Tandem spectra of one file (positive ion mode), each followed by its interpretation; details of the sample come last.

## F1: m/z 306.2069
260.202 <0.047> [C17H26NO+ (loss of CH2O2)]  288.196 <1.000> [C18H26NO2+ (loss of H2O)]  306.207 <0.833> [precursor]
Interpretation: Composition C18H28NO3+; not identified further. Estimated probability 1.00. It comes off at 1029 s.

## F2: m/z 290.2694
57.071 <0.238> [C4H9+]  69.071 <0.102> [C5H9+]  71.086 <0.320> [C5H11+]  81.071 <0.098> [C6H9+]  83.086 <0.084> [C6H11+]  85.102 <0.381> [C6H13+]  89.060 <1.000>  95.086 <0.060> [C7H11+]  121.029 <0.081>  129.055 <0.063>  133.086 <0.095>  135.118 <0.071> [C10H15+]  149.132 <0.059> [C11H17+]  151.097 <0.233>  197.154 <0.192>  219.211 <0.250> [C16H27+ (loss of H9NO3)]  237.221 <0.236> [C16H29O+ (loss of 2 H2O + NH3)]  273.188 <0.070>
Interpretation: Composition C16H36NO3+; not identified further. Estimated probability 0.97. It comes off at 1048 s.

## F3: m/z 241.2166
57.071 <0.657> [C4H9+]  67.055 <0.393> [C5H7+]  69.071 <1.000> [C5H9+]  71.050 <0.170> [C4H7O+]  71.086 <0.504> [C5H11+]  81.070 <0.551> [C6H9+]  83.086 <0.839> [C6H11+]  85.102 <0.165> [C6H13+]  95.086 <0.723> [C7H11+]  97.102 <0.566> [C7H13+]  107.086 <0.406> [C8H11+]  109.102 <0.931> [C8H13+]  111.117 <0.363> [C8H15+]  121.101 <0.690> [C9H13+]  123.117 <0.275> [C9H15+]  135.117 <0.522>  223.206 <0.157> [C15H27O+ (loss of H2O)]  241.217 <0.474> [precursor]
Interpretation: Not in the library, but it fragments like FA 16:1 offset by -14.0157 = -CH2. Ion C15H29O2+, neutral C15H28O2. Most simply one CH2 fewer (demethylated form or lower homolog), position undetermined. The link is tentative. It comes off at 1048 s.

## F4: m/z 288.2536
57.071 <0.559> [C4H9+]  69.071 <0.273> [C5H9+]  81.071 <0.371> [C6H9+]  83.086 <0.287> [C6H11+]  93.071 <0.097> [C7H9+]  95.086 <0.413> [C7H11+]  97.102 <0.372> [C7H13+]  109.101 <0.490> [C8H13+]  111.117 <0.240> [C8H15+]  123.117 <0.127> [C9H15+]  127.112 <1.000> [C8H15O+]  133.101 <0.133> [C10H13+]  135.118 <0.124> [C10H15+]  165.128 <0.209>  217.195 <0.431> [C16H25+ (loss of H9NO3)]  235.206 <0.303> [C16H27O+ (loss of 2 H2O + NH3)]  253.217 <0.215> [C16H29O2+ (loss of H2O + NH3)]  271.228 <0.238> [C16H31O3+ (loss of NH3)]
Interpretation: C16H34NO3+; most likely C16H30O3 as [M+NH4]+. No structure assigned. Estimated probability 0.93. It comes off at 1054 s.

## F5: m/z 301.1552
67.055 <0.043> [C5H7+]  69.071 <0.041> [C5H9+]  81.071 <0.047> [C6H9+]  83.086 <0.045> [C6H11+]  89.060 <0.235>  90.064 <0.045>  95.086 <0.064> [C7H11+]  97.102 <0.048> [C7H13+]  109.102 <0.051> [C8H13+]  122.060 <0.233> [C7H8NO+]  133.086 <0.150>  179.095 <0.047>  180.102 <1.000> [C10H14NO2+]  283.175 <0.051>  283.264 <0.072>  301.154 <0.097> [precursor]
Interpretation: Composition C17H21N2O3+; not identified further. Estimated probability 0.99. It comes off at 1064 s.

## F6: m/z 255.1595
57.071 <0.692> [C4H9+]  67.055 <0.458> [C5H7+]  69.071 <0.783> [C5H9+]  71.086 <0.614> [C5H11+]  81.071 <0.821> [C6H9+]  83.086 <1.000> [C6H11+]  93.071 <0.378> [C7H9+]  95.086 <0.874> [C7H11+]  97.065 <0.504> [C6H9O+]  97.102 <0.660> [C7H13+]  107.086 <0.430> [C8H11+]  109.102 <0.635> [C8H13+]  121.102 <0.925> [C9H13+]  123.117 <0.388> [C9H15+]  135.117 <0.756> [C10H15+]  149.133 <0.570> [C11H17+]  219.210 <0.410>  237.223 <0.417>
Interpretation: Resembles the [M+H-H2O]+ spectrum of Dodecanedioic acid (O=C(O)CCCCCCCCCCC(=O)O, m/z 213.1485); the precursor differs by +C2H2O. Ion formula C14H23O4+. The formula is firmer than the structure. It comes off at 1086 s.

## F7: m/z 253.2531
57.071 <0.381> [C4H9+]  67.055 <0.179> [C5H7+]  69.071 <0.376> [C5H9+]  71.086 <0.185> [C5H11+]  77.967 <0.172>  81.071 <0.864> [C6H9+]  83.086 <0.399> [C6H11+]  95.086 <1.000> [C7H11+]  97.102 <0.361> [C7H13+]  98.985 <0.778>  109.102 <0.785> [C8H13+]  113.060 <0.203>  117.997 <0.172>  178.085 <0.195>
Interpretation: Composition C17H33O+; not identified further. Estimated probability 0.99. It comes off at 1111 s.

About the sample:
Source: Mus musculus
Instrument: Q-Exactive
Study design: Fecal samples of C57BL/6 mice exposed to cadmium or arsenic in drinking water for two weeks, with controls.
This injection: time: 2 weeks exposure; medium: drinking water; strain: C57BL/6; method: nanoLC Q-Exactive positive DDA; material: feces
Project: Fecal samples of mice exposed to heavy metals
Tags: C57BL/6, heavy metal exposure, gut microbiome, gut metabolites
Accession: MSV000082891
